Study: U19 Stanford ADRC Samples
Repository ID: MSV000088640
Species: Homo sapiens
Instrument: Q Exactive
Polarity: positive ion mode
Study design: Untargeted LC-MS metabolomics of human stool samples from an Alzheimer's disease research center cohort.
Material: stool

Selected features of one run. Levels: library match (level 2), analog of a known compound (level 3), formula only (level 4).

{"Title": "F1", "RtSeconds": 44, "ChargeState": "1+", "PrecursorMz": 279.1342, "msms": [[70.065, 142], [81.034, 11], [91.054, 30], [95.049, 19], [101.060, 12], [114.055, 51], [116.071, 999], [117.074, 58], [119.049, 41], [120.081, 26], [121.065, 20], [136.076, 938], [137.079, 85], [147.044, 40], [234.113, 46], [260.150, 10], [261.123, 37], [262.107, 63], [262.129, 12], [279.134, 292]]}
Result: Level 2: tyrosyl-proline | C14H18N2O4 | [M+H]+ | NC(Cc1ccc(O)cc1)C(=O)N1CCCC1C(=O)O.
Fragment ions: 279.134 C14H19N2O4+ precursor; 262.107 C14H16NO4+ (loss of NH3); 234.113 C13H16NO3+ (loss of CH3NO); 147.044 C9H7O2+ (loss of C5H12N2O2); 136.076 C8H10NO+ tyrosine immonium; 121.065 C8H9O+ (loss of C6H10N2O3); 120.081 C8H10N+ phenylalanine immonium; 119.049 C8H7O+ (loss of C6H12N2O3); 116.071 C5H10NO2+ from *N1CCCC1C(=O)O; 114.055 C5H8NO2+ from *N1CCCC1C(=O)O; 91.054 C7H7+ benzyl/tropylium; 70.065 C4H8N+ pyrrolinium (proline/pyrrolidine immonium)

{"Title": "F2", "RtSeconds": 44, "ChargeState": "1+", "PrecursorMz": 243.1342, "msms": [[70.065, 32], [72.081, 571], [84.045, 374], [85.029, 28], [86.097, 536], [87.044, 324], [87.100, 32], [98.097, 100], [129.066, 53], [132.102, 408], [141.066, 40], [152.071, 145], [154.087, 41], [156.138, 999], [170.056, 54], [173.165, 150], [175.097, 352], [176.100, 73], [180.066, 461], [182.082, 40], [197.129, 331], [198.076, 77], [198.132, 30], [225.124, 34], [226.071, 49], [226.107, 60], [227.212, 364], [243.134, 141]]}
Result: Ion formula C11H19N2O4+; adduct and structure open. (p = 1.00).
Fragment ions: 243.134 C11H19N2O4+ precursor; 226.107 C11H16NO4+ (loss of NH3); 198.076 C9H12NO4+ (loss of C2H7N); 197.129 C10H17N2O2+ (loss of CH2O2); 182.082 C9H12NO3+ (loss of C2H7NO); 180.066 C9H10NO3+ (loss of C2H9NO); 175.097 C8H15O4+ (loss of C3H4N2); 156.138 C9H18NO+ (loss of C2HNO3); 154.087 C8H12NO2+ (loss of C3H7NO2); 152.071 C8H10NO2+ (loss of C3H9NO2); 141.066 C6H9N2O2+ (loss of C5H10O2); 132.102 C6H14NO2+ (loss of C5H5NO2); 129.066 C5H9N2O2+ (loss of C6H10O2); 98.097 C6H12N+ (loss of C5H7NO4); 87.044 C4H7O2+ (loss of C7H12N2O2); 86.097 C5H12N+ (loss of C6H7NO4); 84.045 C4H6NO+ (loss of C7H13NO3); 72.081 C4H10N+ (loss of C7H9NO4)

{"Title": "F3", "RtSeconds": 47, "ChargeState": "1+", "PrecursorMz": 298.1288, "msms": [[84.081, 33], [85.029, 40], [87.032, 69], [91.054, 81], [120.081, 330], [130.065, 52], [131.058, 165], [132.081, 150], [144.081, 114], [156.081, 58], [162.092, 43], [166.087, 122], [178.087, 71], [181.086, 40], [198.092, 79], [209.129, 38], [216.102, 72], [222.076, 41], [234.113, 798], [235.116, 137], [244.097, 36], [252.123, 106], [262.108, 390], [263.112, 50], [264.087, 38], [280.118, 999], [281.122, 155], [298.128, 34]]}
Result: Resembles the [M+H]+ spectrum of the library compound (O=CC(NC(Cc1ccccc1)C(=O)O)C(O)C(O)C(O)CO, m/z 328.1391); the precursor differs by -CH2O. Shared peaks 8, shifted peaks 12. So [M+H]+ of C14H19NO6. The link is tentative.
Fragment ions: 298.128 C14H20NO6+ precursor; 280.118 C14H18NO5+ (loss of H2O); 262.108 C14H16NO4+ (loss of 2 H2O); 252.123 C13H18NO4+ (loss of CH2O2); 244.097 C14H14NO3+ (loss of 3 H2O); 234.113 C13H16NO3+ (loss of CH2O2 + H2O); 216.102 C13H14NO2+ (loss of CH6O4); 198.092 C13H12NO+ (loss of CH8O5); 178.087 C10H12NO2+ (loss of C4H8O4); 166.087 C9H12NO2+ (loss of C5H8O4); 162.092 C10H12NO+ (loss of C4H8O5); 156.081 C11H10N+ (loss of C3H10O6); 144.081 C10H10N+ (loss of C4H10O6); 132.081 C9H10N+ (loss of C5H10O6); 130.065 C9H8N+ (loss of C5H12O6); 120.081 C8H10N+ (loss of C6H10O6); 91.054 C7H7+; 85.029 C4H5O2+

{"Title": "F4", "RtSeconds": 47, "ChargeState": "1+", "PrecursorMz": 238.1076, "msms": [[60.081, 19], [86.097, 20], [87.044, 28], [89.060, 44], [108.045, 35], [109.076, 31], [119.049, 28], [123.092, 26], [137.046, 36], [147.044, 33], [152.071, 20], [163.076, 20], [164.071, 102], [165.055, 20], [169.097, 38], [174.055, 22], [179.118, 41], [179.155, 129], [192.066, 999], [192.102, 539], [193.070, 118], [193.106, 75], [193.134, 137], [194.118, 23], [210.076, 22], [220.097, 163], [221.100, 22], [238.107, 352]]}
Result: Ion C12H16NO4+, likely [M+H]+ of C12H15NO4; structure open. (p = 0.86).
Fragment ions: 238.107 C12H16NO4+ precursor; 220.097 C12H14NO3+ (loss of H2O); 192.102 C11H14NO2+ (loss of CH2O2); 192.066 C10H10NO3+ (loss of C2H6O); 164.071 C9H10NO2+ (loss of C3H6O2); 89.060 C4H9O2+ (loss of C8H7NO2)

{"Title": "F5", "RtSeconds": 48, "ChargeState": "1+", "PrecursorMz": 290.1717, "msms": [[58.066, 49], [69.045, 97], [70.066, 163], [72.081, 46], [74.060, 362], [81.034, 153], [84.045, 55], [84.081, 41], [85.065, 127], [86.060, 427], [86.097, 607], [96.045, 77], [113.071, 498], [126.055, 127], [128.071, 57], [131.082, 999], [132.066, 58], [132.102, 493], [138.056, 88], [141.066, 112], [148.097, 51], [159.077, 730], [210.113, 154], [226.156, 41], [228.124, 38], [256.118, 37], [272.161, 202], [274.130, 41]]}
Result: Ion C12H24N3O5+, likely [M+H]+ of C12H23N3O5; structure open. (p = 0.98).
Fragment ions: 272.161 C12H22N3O4+ (loss of H2O); 226.156 C11H20N3O2+ (loss of CH2O2 + H2O); 210.113 C11H16NO3+ (loss of CH8N2O2); 159.077 C6H11N2O3+ (loss of C6H13NO2); 148.097 C6H14NO3+ (loss of C6H10N2O2); 141.066 C6H9N2O2+ (loss of C6H15NO3); 138.056 C7H8NO2+ (loss of C5H16N2O3); 132.102 C6H14NO2+ (loss of C6H10N2O3); 132.066 C5H10NO3+ (loss of C7H14N2O2); 131.082 C5H11N2O2+ (loss of C7H13NO3); 128.071 C6H10NO2+ (loss of C6H14N2O3); 126.055 C6H8NO2+ (loss of C6H16N2O3); 113.071 C5H9N2O+ (loss of C7H15NO4); 96.045 C5H6NO+ (loss of C7H18N2O4); 86.097 C5H12N+; 86.060 C4H8NO+; 85.065 C5H9O+; 84.081 C5H10N+; 84.045 C4H6NO+; 81.034 C5H5O+; 74.060 C3H8NO+; 72.081 C4H10N+; 70.066 C4H8N+; 69.045 C3H5N2+; 58.066 C3H8N+

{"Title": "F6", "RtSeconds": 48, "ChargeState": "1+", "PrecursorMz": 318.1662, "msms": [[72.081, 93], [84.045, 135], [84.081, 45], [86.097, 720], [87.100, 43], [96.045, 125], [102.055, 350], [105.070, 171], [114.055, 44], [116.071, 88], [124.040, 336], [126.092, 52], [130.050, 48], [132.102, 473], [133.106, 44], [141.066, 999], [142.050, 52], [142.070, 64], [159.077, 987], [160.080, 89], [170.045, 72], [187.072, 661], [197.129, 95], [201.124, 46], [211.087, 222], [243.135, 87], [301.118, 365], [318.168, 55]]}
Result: Ion C13H24N3O6+, likely [M+H]+ of C13H23N3O6; structure open. (p = 0.98).
Ranked candidates for C13H23N3O6 [M+H]+: Gly-Glu-Ile, CCC(C)C(NC(=O)C(CCC(=O)O)NC(=O)CN)C(=O)O: 0.10; Gly-Glu-Leu, CC(C)CC(NC(=O)C(CCC(=O)O)NC(=O)CN)C(=O)O: 0.09; something else: 0.81
Fragment ions: 318.168 C13H24N3O6+ precursor; 243.135 C11H19N2O4+ (loss of C2H5NO2); 201.124 C9H17N2O3+ (loss of C4H7NO3); 197.129 C10H17N2O2+ (loss of C3H7NO4); 187.072 C7H11N2O4+ (loss of C6H13NO2); 170.045 C7H8NO4+ (loss of C6H16N2O2); 159.077 C6H11N2O3+ (loss of C7H13NO3); 142.050 C6H8NO3+ (loss of C7H16N2O3); 141.066 C6H9N2O2+ (loss of C7H15NO4); 132.102 C6H14NO2+ (loss of C7H10N2O4); 130.050 C5H8NO3+ (loss of C8H16N2O3); 126.092 C7H12NO+ (loss of C6H12N2O5); 124.040 C6H6NO2+ (loss of C7H18N2O4); 116.071 C5H10NO2+; 114.055 C5H8NO2+; 105.070 C8H9+; 102.055 C4H8NO2+; 96.045 C5H6NO+; 86.097 C5H12N+; 84.081 C5H10N+; 84.045 C4H6NO+; 72.081 C4H10N+

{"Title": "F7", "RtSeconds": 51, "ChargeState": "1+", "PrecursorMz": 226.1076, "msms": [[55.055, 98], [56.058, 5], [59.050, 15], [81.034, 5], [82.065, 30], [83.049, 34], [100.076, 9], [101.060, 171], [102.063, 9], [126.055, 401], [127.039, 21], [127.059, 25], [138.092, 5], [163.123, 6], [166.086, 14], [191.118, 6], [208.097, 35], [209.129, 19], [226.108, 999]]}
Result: Ion C11H16NO4+, likely [M+H]+ of C11H15NO4; structure open. (p = 0.95).
Ranked candidates for C11H15NO4 [M+H]+: 5-(3-hydroxy-2-methyl-4-oxo-1-pyridinyl)pentanoic acid, Cc1c(O)c(=O)ccn1CCCCC(=O)O: 0.17; Cc1cc(O)cc(=O)n1CCCCC(=O)O (in silico): 0.06; something else: 0.77
Fragment ions: 226.108 C11H16NO4+ precursor; 208.097 C11H14NO3+ (loss of H2O); 127.039 C6H7O3+ (loss of C5H9NO); 126.055 C6H8NO2+ (loss of C5H8O2); 101.060 C5H9O2+ (loss of C6H7NO2); 83.049 C5H7O+ (loss of C6H9NO3); 82.065 C5H8N+ (loss of C6H8O4); 55.055 C4H7+ (loss of C7H9NO4)

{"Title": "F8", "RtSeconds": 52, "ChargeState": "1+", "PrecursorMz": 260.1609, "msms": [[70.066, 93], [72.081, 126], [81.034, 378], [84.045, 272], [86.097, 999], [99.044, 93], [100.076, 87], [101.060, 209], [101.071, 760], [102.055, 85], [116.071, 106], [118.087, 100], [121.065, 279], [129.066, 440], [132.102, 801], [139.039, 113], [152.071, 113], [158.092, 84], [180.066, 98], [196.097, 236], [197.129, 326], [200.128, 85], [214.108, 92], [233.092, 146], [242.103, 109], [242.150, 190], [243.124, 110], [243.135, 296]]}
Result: Ion C11H22N3O4+, likely [M+H]+ of C11H21N3O4; structure open. (p = 0.94).
Fragment ions: 243.135 C11H19N2O4+ (loss of NH3); 242.150 C11H20N3O3+ (loss of H2O); 214.108 C10H16NO4+ (loss of CH6N2); 200.128 C10H18NO3+ (loss of CH4N2O); 197.129 C10H17N2O2+ (loss of CH5NO2); 196.097 C10H14NO3+ (loss of CH8N2O); 158.092 C6H12N3O2+ (loss of C5H10O2); 152.071 C8H10NO2+ (loss of C3H12N2O2); 139.039 C7H7O3+ (loss of C4H15N3O); 132.102 C6H14NO2+ (loss of C5H8N2O2); 129.066 C5H9N2O2+ (loss of C6H13NO2); 121.065 C8H9O+ (loss of C3H13N3O3); 118.087 C5H12NO2+ (loss of C6H10N2O2); 116.071 C5H10NO2+ (loss of C6H12N2O2); 102.055 C4H8NO2+ (loss of C7H14N2O2); 101.071 C4H9N2O+ (loss of C7H13NO3); 101.060 C5H9O2+ (loss of C6H13N3O2); 100.076 C5H10NO+ (loss of C6H12N2O3); 99.044 C5H7O2+ (loss of C6H15N3O2); 86.097 C5H12N+ (loss of C6H10N2O4); 84.045 C4H6NO+ (loss of C7H16N2O3); 81.034 C5H5O+ (loss of C6H17N3O3); 72.081 C4H10N+ (loss of C7H12N2O4); 70.066 C4H8N+ (loss of C7H14N2O4)

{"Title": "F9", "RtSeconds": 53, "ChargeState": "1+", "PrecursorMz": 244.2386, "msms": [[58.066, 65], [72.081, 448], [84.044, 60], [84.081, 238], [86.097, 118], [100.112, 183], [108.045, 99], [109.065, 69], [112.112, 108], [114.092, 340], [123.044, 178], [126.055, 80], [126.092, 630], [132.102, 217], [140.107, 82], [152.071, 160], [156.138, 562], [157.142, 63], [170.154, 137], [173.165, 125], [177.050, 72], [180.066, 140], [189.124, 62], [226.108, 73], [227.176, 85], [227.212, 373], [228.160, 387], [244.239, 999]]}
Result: Ion C13H30N3O+, likely [M+H]+ of C13H29N3O; structure open. (p = 0.79).
Fragment ions: 244.239 C13H30N3O+ precursor; 227.212 C13H27N2O+ (loss of NH3); 173.165 C9H21N2O+ (loss of C4H9N); 170.154 C10H20NO+ (loss of C3H10N2); 156.138 C9H18NO+ (loss of C4H12N2); 126.092 C7H12NO+ (loss of C6H18N2); 114.092 C6H12NO+ (loss of C7H18N2); 112.112 C7H14N+ (loss of C6H16N2O); 109.065 C7H9O+ (loss of C6H21N3); 100.112 C6H14N+ (loss of C7H16N2O); 86.097 C5H12N+ (loss of C8H18N2O); 84.081 C5H10N+ (loss of C8H20N2O); 84.044 C4H6NO+ (loss of C9H24N2); 72.081 C4H10N+ (loss of C9H20N2O); 58.066 C3H8N+ (loss of C10H22N2O)

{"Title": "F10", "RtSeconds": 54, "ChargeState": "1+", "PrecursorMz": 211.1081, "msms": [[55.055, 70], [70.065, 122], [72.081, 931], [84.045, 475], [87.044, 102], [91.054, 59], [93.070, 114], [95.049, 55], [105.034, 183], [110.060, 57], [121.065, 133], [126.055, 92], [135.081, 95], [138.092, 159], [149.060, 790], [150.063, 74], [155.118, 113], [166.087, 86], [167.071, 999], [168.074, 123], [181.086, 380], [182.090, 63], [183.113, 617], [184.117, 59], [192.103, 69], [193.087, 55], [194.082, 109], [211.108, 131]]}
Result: Ion C10H15N2O3+, likely [M+H]+ of C10H14N2O3; structure open. (p = 0.82).
Fragment ions: 211.108 C10H15N2O3+ precursor; 194.082 C10H12NO3+ (loss of NH3); 183.113 C9H15N2O2+ (loss of CO); 167.071 C9H11O3+ (loss of CH4N2); 166.087 C9H12NO2+ (loss of CH3NO); 155.118 C8H15N2O+ (loss of C2O2); 149.060 C9H9O2+ (loss of CH6N2O); 138.092 C8H12NO+ (loss of C2H3NO2); 135.081 C9H11O+ (loss of CH4N2O2); 126.055 C6H8NO2+ (loss of C4H7NO); 121.065 C8H9O+ (loss of C2H6N2O2); 110.060 C6H8NO+ (loss of C4H7NO2); 105.034 C7H5O+ (loss of C3H10N2O2); 95.049 C6H7O+ (loss of C4H8N2O2); 93.070 C7H9+ (loss of C3H6N2O3); 91.054 C7H7+ (loss of C3H8N2O3); 87.044 C4H7O2+ (loss of C6H8N2O); 84.045 C4H6NO+ (loss of C6H9NO2); 72.081 C4H10N+ (loss of C6H5NO3); 70.065 C4H8N+ (loss of C6H7NO3); 55.055 C4H7+ (loss of C6H8N2O3)

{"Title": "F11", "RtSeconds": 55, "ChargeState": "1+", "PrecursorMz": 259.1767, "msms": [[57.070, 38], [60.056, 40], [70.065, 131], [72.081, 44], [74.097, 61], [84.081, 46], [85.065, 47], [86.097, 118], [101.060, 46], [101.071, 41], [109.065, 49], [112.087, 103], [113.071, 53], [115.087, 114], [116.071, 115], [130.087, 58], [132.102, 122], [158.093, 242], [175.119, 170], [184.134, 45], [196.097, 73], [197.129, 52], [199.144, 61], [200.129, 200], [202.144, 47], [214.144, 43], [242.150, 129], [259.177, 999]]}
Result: Tentative: Arg-C5:0 (C11H22N4O3, [M+H]+), CCCCC(=O)NC(CCCNC(=N)N)C(=O)O, or a close isomer.
Fragment ions: 259.177 C11H23N4O3+ precursor; 242.150 C11H20N3O3+ (loss of NH3); 200.129 C10H18NO3+ (loss of CH5N3); 199.144 C10H19N2O2+ (loss of CH4N2O); 175.119 C6H15N4O2+ (loss of C5H8O); 158.093 C6H12N3O2+ (loss of C5H11NO); 116.071 C5H10NO2+ (loss of C6H13N3O); 115.087 C5H11N2O+ (loss of C6H12N2O2); 113.071 C5H9N2O+ (loss of C6H14N2O2); 112.087 C5H10N3+ (loss of C6H13NO3); 86.097 C5H12N+ (loss of C6H11N3O3); 85.065 C5H9O+ (loss of C6H14N4O2); 72.081 C4H10N+ (loss of C7H13N3O3); 70.065 C4H8N+ (loss of C7H15N3O3); 57.070 C4H9+

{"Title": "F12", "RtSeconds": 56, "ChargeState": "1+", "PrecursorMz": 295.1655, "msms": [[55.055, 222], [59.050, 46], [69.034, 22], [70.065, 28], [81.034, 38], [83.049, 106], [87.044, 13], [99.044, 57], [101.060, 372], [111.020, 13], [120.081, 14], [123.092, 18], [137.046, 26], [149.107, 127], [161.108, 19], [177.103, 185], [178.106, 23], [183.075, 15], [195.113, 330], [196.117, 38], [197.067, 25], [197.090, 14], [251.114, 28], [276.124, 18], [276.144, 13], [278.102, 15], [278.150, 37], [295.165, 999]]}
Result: Ion formula C15H23N2O4+; adduct and structure open. (p = 0.95).
Fragment ions: 295.165 C15H23N2O4+ precursor; 195.113 C10H15N2O2+ (loss of C5H8O2); 177.103 C10H13N2O+ (loss of C5H10O3); 161.108 C10H13N2+ (loss of C5H10O4); 149.107 C9H13N2+ (loss of C6H10O4); 123.092 C7H11N2+ (loss of C8H12O4); 101.060 C5H9O2+ (loss of C10H14N2O2); 99.044 C5H7O2+ (loss of C10H16N2O2); 83.049 C5H7O+; 81.034 C5H5O+; 70.065 C4H8N+; 69.034 C4H5O+; 59.050 C3H7O+; 55.055 C4H7+

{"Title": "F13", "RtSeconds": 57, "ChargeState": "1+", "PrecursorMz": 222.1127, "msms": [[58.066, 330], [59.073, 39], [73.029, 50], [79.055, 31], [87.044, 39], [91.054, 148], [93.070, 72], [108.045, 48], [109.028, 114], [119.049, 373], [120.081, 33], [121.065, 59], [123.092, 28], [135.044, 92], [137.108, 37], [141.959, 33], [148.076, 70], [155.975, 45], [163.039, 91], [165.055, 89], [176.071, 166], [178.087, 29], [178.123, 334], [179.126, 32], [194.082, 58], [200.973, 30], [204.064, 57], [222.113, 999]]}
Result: Ion formula C12H16NO3+; adduct and structure open. (p = 0.98).
Fragment ions: 222.113 C12H16NO3+ precursor; 194.082 C10H12NO3+ (loss of C2H4); 178.123 C11H16NO+ (loss of CO2); 178.087 C10H12NO2+ (loss of C2H4O); 176.071 C10H10NO2+ (loss of C2H6O); 165.055 C9H9O3+ (loss of C3H7N); 163.039 C9H7O3+ (loss of C3H9N); 148.076 C9H10NO+ (loss of C3H6O2); 135.044 C8H7O2+ (loss of C4H9NO); 121.065 C8H9O+ (loss of C4H7NO2); 120.081 C8H10N+ (loss of C4H6O3); 119.049 C8H7O+ (loss of C4H9NO2); 109.028 C6H5O2+ (loss of C6H11NO); 108.045 C6H6NO+ (loss of C6H10O2); 93.070 C7H9+ (loss of C5H7NO3); 91.054 C7H7+ (loss of C5H9NO3); 87.044 C4H7O2+ (loss of C8H9NO); 79.055 C6H7+ (loss of C6H9NO3); 73.029 C3H5O2+ (loss of C9H11NO); 58.066 C3H8N+ (loss of C9H8O3)

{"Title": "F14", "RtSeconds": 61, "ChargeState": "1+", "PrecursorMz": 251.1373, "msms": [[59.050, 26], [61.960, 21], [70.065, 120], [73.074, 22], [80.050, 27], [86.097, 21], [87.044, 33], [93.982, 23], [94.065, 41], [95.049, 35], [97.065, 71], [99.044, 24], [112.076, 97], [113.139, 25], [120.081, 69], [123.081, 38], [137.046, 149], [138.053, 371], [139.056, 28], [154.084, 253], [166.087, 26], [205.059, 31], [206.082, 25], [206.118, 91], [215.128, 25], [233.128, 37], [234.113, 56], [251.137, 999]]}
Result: Ion C11H20N2NaO3+, likely [M+Na]+ of C11H20N2O3; structure open. Another ion of the same compound would help confirm this. (p = 0.92).
Fragment ions: 251.137 C11H20N2NaO3+ precursor; 166.087 C9H12NO2+ (loss of C2H8NNaO); 154.084 C6H13NNaO2+ (loss of C5H7NO); 138.053 C5H9NNaO2+ (loss of C6H11NO); 123.081 C8H11O+ (loss of C3H9N2NaO2); 120.081 C8H10N+ (loss of C3H10NNaO3); 112.076 C6H10NO+ (loss of C5H10NNaO2); 99.044 C5H7O2+ (loss of C6H13N2NaO); 97.065 C6H9O+ (loss of C5H11N2NaO2); 95.049 C6H7O+ (loss of C5H13N2NaO2); 94.065 C6H8N+ (loss of C5H12NNaO3); 87.044 C4H7O2+ (loss of C7H13N2NaO); 86.097 C5H12N+ (loss of C6H8NNaO3); 80.050 C5H6N+ (loss of C6H14NNaO3); 70.065 C4H8N+ (loss of C7H12NNaO3); 59.050 C3H7O+ (loss of C8H13N2NaO2)

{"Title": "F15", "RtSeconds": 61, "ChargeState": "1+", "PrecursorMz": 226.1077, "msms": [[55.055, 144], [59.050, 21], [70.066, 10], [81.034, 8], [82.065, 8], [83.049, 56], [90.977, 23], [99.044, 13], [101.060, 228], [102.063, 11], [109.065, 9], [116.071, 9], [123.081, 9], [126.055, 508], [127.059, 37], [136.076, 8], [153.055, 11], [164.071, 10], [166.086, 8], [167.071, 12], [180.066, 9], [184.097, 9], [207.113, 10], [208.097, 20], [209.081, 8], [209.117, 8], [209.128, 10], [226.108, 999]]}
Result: Ion C11H16NO4+, likely [M+H]+ of C11H15NO4; structure open. (p = 0.93).
Ranked candidates for C11H15NO4 [M+H]+: 5-(3-hydroxy-2-methyl-4-oxo-1-pyridinyl)pentanoic acid, Cc1c(O)c(=O)ccn1CCCCC(=O)O: 0.17; Cc1cc(O)cc(=O)n1CCCCC(=O)O (in silico): 0.06; something else: 0.77
Fragment ions: 226.108 C11H16NO4+ precursor; 126.055 C6H8NO2+ (loss of C5H8O2); 101.060 C5H9O2+ (loss of C6H7NO2); 83.049 C5H7O+ (loss of C6H9NO3); 59.050 C3H7O+ (loss of C8H9NO3); 55.055 C4H7+ (loss of C7H9NO4)

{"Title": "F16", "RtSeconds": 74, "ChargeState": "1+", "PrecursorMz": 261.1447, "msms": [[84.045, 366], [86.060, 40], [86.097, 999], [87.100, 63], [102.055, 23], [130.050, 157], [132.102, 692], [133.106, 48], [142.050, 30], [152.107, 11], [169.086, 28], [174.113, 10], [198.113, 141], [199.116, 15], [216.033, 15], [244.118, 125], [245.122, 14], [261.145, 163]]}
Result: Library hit: gamma-Glutamylleucine; C11H20N2O5; [M+H]+; CC(C)CC(N=C(O)CCC(N)C(=O)O)C(=O)O. No standard was run, so an isomer is possible.
Fragment ions: 261.145 C11H21N2O5+ precursor; 244.118 C11H18NO5+ (loss of NH3); 198.113 C10H16NO3+ (loss of CH5NO2); 169.086 C9H13O3+ (loss of C2H8N2O2); 152.107 C9H14NO+ (loss of C2H7NO4); 142.050 C6H8NO3+ (loss of C5H13NO2); 132.102 C6H14NO2+ (loss of C5H7NO3); 130.050 C5H8NO3+ (loss of C6H13NO2); 102.055 C4H8NO2+ (loss of C7H13NO3); 86.097 C5H12N+ (loss of C6H9NO5); 86.060 C4H8NO+ (loss of C7H13NO4); 84.045 C4H6NO+ (loss of C7H15NO4)

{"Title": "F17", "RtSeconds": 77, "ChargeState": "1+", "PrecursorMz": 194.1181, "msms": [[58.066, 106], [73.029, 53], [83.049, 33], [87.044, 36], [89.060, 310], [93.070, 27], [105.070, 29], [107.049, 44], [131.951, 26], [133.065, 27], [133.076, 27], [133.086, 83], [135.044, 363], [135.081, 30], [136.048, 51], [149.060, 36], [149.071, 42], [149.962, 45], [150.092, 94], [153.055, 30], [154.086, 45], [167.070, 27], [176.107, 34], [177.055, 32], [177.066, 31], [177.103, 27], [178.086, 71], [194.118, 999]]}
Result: Ion formula C11H16NO2+; adduct and structure open. (p = 0.97).
Fragment ions: 194.118 C11H16NO2+ precursor; 178.086 C10H12NO2+ (loss of CH4); 176.107 C11H14NO+ (loss of H2O); 154.086 C8H12NO2+ (loss of C3H4); 150.092 C9H12NO+ (loss of C2H4O); 149.060 C9H9O2+ (loss of C2H7N); 135.081 C9H11O+ (loss of C2H5NO); 135.044 C8H7O2+ (loss of C3H9N); 133.065 C9H9O+ (loss of C2H7NO); 107.049 C7H7O+ (loss of C4H9NO); 105.070 C8H9+ (loss of C3H7NO2); 93.070 C7H9+ (loss of C4H7NO2); 87.044 C4H7O2+ (loss of C7H9N); 83.049 C5H7O+ (loss of C6H9NO); 73.029 C3H5O2+ (loss of C8H11N); 58.066 C3H8N+ (loss of C8H8O2)

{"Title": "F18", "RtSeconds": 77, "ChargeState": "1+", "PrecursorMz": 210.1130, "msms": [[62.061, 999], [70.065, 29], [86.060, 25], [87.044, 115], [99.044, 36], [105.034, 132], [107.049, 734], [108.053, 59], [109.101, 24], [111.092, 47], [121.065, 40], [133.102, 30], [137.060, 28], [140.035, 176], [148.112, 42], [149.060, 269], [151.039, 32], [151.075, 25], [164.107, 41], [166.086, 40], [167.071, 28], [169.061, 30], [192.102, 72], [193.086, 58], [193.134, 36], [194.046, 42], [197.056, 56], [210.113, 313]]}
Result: Ion C11H16NO3+, likely [M+H]+ of C11H15NO3; structure open. (p = 0.96).
Ranked candidates for C11H15NO3 [M+H]+: NCCOC(=O)CCc1ccccc1O: 0.25; N-(2-hydroxyethyl)-3-(4-hydroxyphenyl)propanamide, O=C(CCc1ccc(O)cc1)NCCO: 0.04; NCCOC(=O)CCc1ccc(O)cc1 (in silico): 0.03; something else: 0.68
Fragment ions: 210.113 C11H16NO3+ precursor; 193.086 C11H13O3+ (loss of NH3); 192.102 C11H14NO2+ (loss of H2O); 164.107 C10H14NO+ (loss of CH2O2); 149.060 C9H9O2+ (loss of C2H7NO); 148.112 C10H14N+ (loss of CH2O3); 140.035 C6H6NO3+ (loss of C5H10); 107.049 C7H7O+ (loss of C4H9NO2); 105.034 C7H5O+ (loss of C4H11NO2); 87.044 C4H7O2+ (loss of C7H9NO); 62.061 C2H8NO+ (loss of C9H8O2)

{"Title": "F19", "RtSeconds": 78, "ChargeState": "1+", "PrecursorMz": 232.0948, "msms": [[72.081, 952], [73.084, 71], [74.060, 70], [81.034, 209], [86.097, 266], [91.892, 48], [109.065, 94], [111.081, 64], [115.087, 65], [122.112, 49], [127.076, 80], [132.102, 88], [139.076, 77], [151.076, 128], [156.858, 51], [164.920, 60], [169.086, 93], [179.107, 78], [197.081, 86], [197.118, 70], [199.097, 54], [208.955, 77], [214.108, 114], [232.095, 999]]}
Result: Ion C11H15NNaO3+, likely [M+Na]+ of C11H15NO3; structure open. (p = 0.92).
Fragment ions: 232.095 C11H15NNaO3+ precursor; 179.107 C11H15O2+ (loss of NNaO); 169.086 C9H13O3+ (loss of C2H2NNa); 151.076 C9H11O2+ (loss of C2H4NNaO); 139.076 C8H11O2+ (loss of C3H4NNaO); 127.076 C7H11O2+ (loss of C4H4NNaO); 111.081 C7H11O+ (loss of C4H4NNaO2); 109.065 C7H9O+ (loss of C4H6NNaO2); 86.097 C5H12N+ (loss of C6H3NaO3); 81.034 C5H5O+ (loss of C6H10NNaO2); 74.060 C3H8NO+ (loss of C8H7NaO2); 72.081 C4H10N+ (loss of C7H5NaO3)

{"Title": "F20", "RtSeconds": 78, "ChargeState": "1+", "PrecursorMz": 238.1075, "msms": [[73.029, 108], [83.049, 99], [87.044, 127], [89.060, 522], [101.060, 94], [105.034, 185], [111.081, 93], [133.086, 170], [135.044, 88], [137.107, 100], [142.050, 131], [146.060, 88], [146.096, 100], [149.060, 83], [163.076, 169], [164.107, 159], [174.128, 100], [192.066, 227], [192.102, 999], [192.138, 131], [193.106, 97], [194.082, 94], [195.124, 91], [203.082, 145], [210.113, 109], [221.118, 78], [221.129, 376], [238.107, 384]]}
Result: Ion C12H16NO4+, likely [M+H]+ of C12H15NO4; structure open. (p = 0.93).
Fragment ions: 238.107 C12H16NO4+ precursor; 210.113 C11H16NO3+ (loss of CO); 194.082 C10H12NO3+ (loss of C2H4O); 192.102 C11H14NO2+ (loss of CH2O2); 192.066 C10H10NO3+ (loss of C2H6O); 164.107 C10H14NO+ (loss of C2H2O3); 163.076 C10H11O2+ (loss of C2H5NO2); 149.060 C9H9O2+ (loss of C3H7NO2); 146.096 C10H12N+ (loss of C2H4O4); 146.060 C9H8NO+ (loss of C3H8O3); 142.050 C6H8NO3+ (loss of C6H8O); 135.044 C8H7O2+ (loss of C4H9NO2); 133.086 C6H13O3+ (loss of C6H3NO); 111.081 C7H11O+ (loss of C5H5NO3); 105.034 C7H5O+ (loss of C5H11NO3); 101.060 C5H9O2+ (loss of C7H7NO2); 89.060 C4H9O2+ (loss of C8H7NO2); 87.044 C4H7O2+ (loss of C8H9NO2); 83.049 C5H7O+ (loss of C7H9NO3); 73.029 C3H5O2+ (loss of C9H11NO2)

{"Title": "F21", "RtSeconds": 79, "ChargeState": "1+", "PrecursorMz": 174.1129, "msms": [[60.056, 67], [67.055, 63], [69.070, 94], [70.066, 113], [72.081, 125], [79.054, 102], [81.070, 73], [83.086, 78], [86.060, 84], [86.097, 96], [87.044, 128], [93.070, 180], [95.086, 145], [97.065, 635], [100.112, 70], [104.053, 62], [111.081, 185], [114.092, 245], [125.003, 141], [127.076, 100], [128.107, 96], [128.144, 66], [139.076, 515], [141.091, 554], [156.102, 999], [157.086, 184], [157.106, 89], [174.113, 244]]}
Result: Ion formula C8H16NO3+; adduct and structure open. (p = 0.94).
Fragment ions: 174.113 C8H16NO3+ precursor; 157.086 C8H13O3+ (loss of NH3); 156.102 C8H14NO2+ (loss of H2O); 139.076 C8H11O2+ (loss of H2O + NH3); 128.107 C7H14NO+ (loss of CH2O2); 127.076 C7H11O2+ (loss of CH5NO); 114.092 C6H12NO+ (loss of C2H4O2); 111.081 C7H11O+ (loss of CH5NO2); 100.112 C6H14N+ (loss of C2H2O3); 97.065 C6H9O+ (loss of C2H7NO2); 95.086 C7H11+ (loss of CH5NO3); 93.070 C7H9+ (loss of CH7NO3); 87.044 C4H7O2+ (loss of C4H9NO); 86.097 C5H12N+ (loss of C3H4O3); 86.060 C4H8NO+ (loss of C4H8O2); 83.086 C6H11+ (loss of C2H5NO3); 81.070 C6H9+ (loss of C2H7NO3); 79.054 C6H7+ (loss of C2H9NO3); 72.081 C4H10N+ (loss of C4H6O3); 70.066 C4H8N+ (loss of C4H8O3); 69.070 C5H9+ (loss of C3H7NO3); 67.055 C5H7+ (loss of C3H9NO3)

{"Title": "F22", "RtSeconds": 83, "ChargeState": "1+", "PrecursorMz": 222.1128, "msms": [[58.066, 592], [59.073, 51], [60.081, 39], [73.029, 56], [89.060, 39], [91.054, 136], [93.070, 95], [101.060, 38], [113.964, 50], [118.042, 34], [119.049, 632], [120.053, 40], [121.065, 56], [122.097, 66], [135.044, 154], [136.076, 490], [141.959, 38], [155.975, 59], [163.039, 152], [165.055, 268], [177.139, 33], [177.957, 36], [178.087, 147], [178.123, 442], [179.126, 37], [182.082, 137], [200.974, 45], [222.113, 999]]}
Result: Ion formula C12H16NO3+; adduct and structure open. (p = 1.00).
Ranked candidates for C12H16NO3 [M]+: C[N+](C)(C)CC(=O)c1ccc(C(=O)O)cc1 (in silico): 0.13; something else: 0.87
Fragment ions: 222.113 C12H16NO3+ precursor; 182.082 C9H12NO3+ (loss of C3H4); 178.123 C11H16NO+ (loss of CO2); 178.087 C10H12NO2+ (loss of C2H4O); 165.055 C9H9O3+ (loss of C3H7N); 163.039 C9H7O3+ (loss of C3H9N); 136.076 C8H10NO+ (loss of C4H6O2); 135.044 C8H7O2+ (loss of C4H9NO); 122.097 C8H12N+ (loss of C4H4O3); 121.065 C8H9O+ (loss of C4H7NO2); 119.049 C8H7O+ (loss of C4H9NO2); 101.060 C5H9O2+ (loss of C7H7NO); 93.070 C7H9+ (loss of C5H7NO3); 91.054 C7H7+ (loss of C5H9NO3); 73.029 C3H5O2+ (loss of C9H11NO); 60.081 C3H10N+ (loss of C9H6O3); 58.066 C3H8N+ (loss of C9H8O3)
